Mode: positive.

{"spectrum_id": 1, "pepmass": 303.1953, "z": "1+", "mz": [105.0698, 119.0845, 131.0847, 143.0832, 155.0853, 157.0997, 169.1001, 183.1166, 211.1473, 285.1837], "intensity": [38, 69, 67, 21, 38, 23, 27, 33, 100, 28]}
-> Assigned ions: 211.1473 C16H19+, 155.0853 C12H11+, 131.0847 C10H11+, 119.0845 C9H11+. Ion formula C19H27O3+; adduct and structure open. (p = 0.95). Observed at 5.0 min.

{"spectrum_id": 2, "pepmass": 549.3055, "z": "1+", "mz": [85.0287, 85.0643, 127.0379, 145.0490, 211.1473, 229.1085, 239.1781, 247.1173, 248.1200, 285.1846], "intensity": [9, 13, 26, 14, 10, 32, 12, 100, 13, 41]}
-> Ion formula C30H45O9+; adduct and structure open. Class: Prenol lipids. (p = 0.98). Observed at 5.0 min.
Structure candidates for C30H46O10 [M+H-H2O]+, most likely first: C=C1C2CCC3C4(C)CC(OC5OC(CO)C(O)C(O)C5OC(=O)CC(C)C)CC(C(=O)O)C4CCC3(C2)C1O (0.08); C=C1C2CCC3C4(C)CC(OC5OC(COC(=O)CC(C)C)C(O)C(O)C5O)CC(C(=O)O)C4CCC3(C2)C1O (0.06); something else (0.86)

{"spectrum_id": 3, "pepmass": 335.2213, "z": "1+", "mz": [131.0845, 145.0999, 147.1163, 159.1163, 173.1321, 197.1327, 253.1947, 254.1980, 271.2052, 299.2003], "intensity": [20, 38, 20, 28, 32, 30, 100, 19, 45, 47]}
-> Peaks explained: 299.2003 C20H27O2+, 271.2052 C19H27O+, 253.1947 C19H25+, 173.1321 C13H17+, 159.1163 C12H15+, 145.0999 C11H13+. Ion C20H31O4+, likely [M+H]+ of C20H30O4; structure open. (p = 0.90). Observed at 5.1 min.

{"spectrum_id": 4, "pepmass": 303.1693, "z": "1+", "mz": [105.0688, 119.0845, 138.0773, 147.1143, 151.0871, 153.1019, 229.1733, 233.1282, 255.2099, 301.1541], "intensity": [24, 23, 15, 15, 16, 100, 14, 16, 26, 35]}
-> Peaks explained: 153.1019 C8H13N2O+, 105.0688 C8H9+. Ion formula probably C17H23N2O3+. (p = 0.55). Observed at 5.3 min.
Structure candidates for C17H22N2O3 [M+H]+, most likely first: CCC(=O)c1ccc(OCC(O)Cn2nc(C)cc2C)cc1 (0.10); COc1cccc(C(O)Cn2cnc(C(C)(C)C)cc2=O)c1 (0.07); something else (0.83)

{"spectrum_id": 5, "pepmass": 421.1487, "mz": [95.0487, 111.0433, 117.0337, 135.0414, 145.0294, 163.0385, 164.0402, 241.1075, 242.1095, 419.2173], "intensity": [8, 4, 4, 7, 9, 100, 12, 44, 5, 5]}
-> No confident match or formula. Observed at 5.3 min.

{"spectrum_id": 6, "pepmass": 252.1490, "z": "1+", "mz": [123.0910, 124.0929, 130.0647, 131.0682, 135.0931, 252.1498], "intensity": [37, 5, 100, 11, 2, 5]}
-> Ion C16H18N3+, likely [M+H]+ of C16H17N3; structure open. Class: Indoles and derivatives. (p = 0.99). Observed at 5.4 min.

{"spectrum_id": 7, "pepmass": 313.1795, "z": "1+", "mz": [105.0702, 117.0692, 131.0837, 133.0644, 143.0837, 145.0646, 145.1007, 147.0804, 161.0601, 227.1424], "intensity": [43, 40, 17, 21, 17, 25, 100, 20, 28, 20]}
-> Ion formula C20H25O3+; adduct and structure open. (p = 1.00). Observed at 5.5 min.

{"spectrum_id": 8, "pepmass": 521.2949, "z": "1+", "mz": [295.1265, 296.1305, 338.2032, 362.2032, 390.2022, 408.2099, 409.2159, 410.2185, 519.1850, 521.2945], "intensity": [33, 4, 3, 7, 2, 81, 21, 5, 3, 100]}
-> Ion C24H42N4NaO7+, likely [M+Na]+ of C24H42N4O7; structure open. Class: Carboxylic acids and derivatives. (p = 0.93). Observed at 5.6 min.

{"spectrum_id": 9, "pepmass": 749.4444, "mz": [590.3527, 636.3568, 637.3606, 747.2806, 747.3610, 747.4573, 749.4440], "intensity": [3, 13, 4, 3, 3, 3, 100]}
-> No confident match or formula. Observed at 6.1 min.

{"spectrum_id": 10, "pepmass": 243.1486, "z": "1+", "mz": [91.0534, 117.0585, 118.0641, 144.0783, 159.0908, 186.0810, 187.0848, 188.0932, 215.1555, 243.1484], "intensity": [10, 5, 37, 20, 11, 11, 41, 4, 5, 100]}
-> Ion C15H19N2O+, likely [M+H]+ of C15H18N2O; structure open. (p = 0.98). Observed at 6.2 min.
Structure candidates for C15H18N2O [M+H]+, most likely first: 5-benzylidene-3-butyl-2-methylimidazol-4-one, CCCCN1C(=O)C(=Cc2ccccc2)N=C1C (0.27); something else (0.73)

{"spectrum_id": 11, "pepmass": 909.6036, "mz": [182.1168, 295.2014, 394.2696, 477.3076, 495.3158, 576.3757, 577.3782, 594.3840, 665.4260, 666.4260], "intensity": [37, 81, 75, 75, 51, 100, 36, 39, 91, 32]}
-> Unknown. Observed at 6.5 min.

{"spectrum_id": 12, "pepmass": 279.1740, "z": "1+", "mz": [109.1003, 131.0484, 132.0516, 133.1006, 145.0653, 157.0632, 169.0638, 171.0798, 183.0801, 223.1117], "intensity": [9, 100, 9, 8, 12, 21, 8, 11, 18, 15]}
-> Ion formula C20H23O+; adduct and structure open. (p = 0.91). Observed at 7.2 min.
Structure candidates for C20H24O2 [M+H-H2O]+, most likely first: C#Cc1cc2c(cc1O)CCC1C2CCC2(C)C(O)CCC12 (0.14); something else (0.86)

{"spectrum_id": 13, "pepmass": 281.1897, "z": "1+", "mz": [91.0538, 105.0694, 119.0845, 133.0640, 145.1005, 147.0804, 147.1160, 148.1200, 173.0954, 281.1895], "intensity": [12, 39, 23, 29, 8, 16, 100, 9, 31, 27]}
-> Ion formula C20H25O+; adduct and structure open. (p = 0.99). Observed at 7.3 min.

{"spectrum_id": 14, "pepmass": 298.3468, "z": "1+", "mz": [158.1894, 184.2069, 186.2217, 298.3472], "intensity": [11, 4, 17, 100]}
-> Ion formula C20H44N+; adduct and structure open. Class: Organonitrogen compounds. (p = 1.00). Observed at 7.3 min.

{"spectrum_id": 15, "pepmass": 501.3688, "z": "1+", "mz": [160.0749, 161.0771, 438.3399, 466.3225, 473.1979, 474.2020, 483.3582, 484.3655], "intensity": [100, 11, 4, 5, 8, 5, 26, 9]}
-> Ion C30H49N2O4+, likely [M+H]+ of C30H48N2O4; structure open. (p = 0.97). Observed at 7.6 min.
Structure candidates for C30H48N2O4 [M+H]+, most likely first: O=C(O)CCCCCCCCCCCCCCCCCCC(=O)NCCc1c[nH]c2ccc(O)cc12 (in silico) (0.18); something else (0.82)

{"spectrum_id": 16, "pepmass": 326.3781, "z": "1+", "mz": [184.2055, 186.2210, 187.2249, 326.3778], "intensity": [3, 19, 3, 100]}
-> [M]+ of C22H48N: Didecyl-dimethylammonium, CCCCCCCCCC[N+](C)(C)CCCCCCCCCC, or an isomer much like it. (p = 0.96). Observed at 7.9 min.
Structure candidates for C22H48N [M]+, most likely first: Didecyl-dimethylammonium, CCCCCCCCCC[N+](C)(C)CCCCCCCCCC (0.96); something else (0.04)

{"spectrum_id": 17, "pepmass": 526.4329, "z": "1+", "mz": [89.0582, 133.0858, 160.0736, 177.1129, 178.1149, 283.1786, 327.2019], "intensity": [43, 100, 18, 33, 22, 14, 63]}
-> Ion formula C27H60NO8+; adduct and structure open. Class: Organooxygen compounds. (p = 0.99). Observed at 8.1 min.

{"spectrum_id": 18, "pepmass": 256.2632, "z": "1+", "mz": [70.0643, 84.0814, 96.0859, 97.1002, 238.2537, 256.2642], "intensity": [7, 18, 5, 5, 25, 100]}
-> Ion C16H34NO+, likely [M+H]+ of C16H33NO; structure open. (p = 0.96). Observed at 9.2 min.
Structure candidates for C16H33NO [M+H]+, most likely first: 1-aminohexadec-3-en-2-ol, CCCCCCCCCCCCC=CC(O)CN (0.09); 2-(tetradec-1-enylamino)ethanol, CCCCCCCCCCCCC=CNCCO (0.03); something else (0.88)

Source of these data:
Source given for the study: food fermentation metagenome
MS platform: maXis
Preparation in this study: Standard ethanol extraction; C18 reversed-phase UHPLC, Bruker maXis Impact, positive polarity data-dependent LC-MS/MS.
Study design: Untargeted LC-MS/MS metabolomics of a plate of fermented food samples (pickles, yogurt, tempeh, miso, bread, chocolate, salami and others) from the Global FoodOmics project. Samples are ethanol extracts with no designed treatment comparison; foods differ by type.
Method: maXis Impact, C18 RP-UHPLC, positive mode LC-MS/MS
Extract: ethanol
Title: GFOP - Food - Plate4 fermented
MassIVE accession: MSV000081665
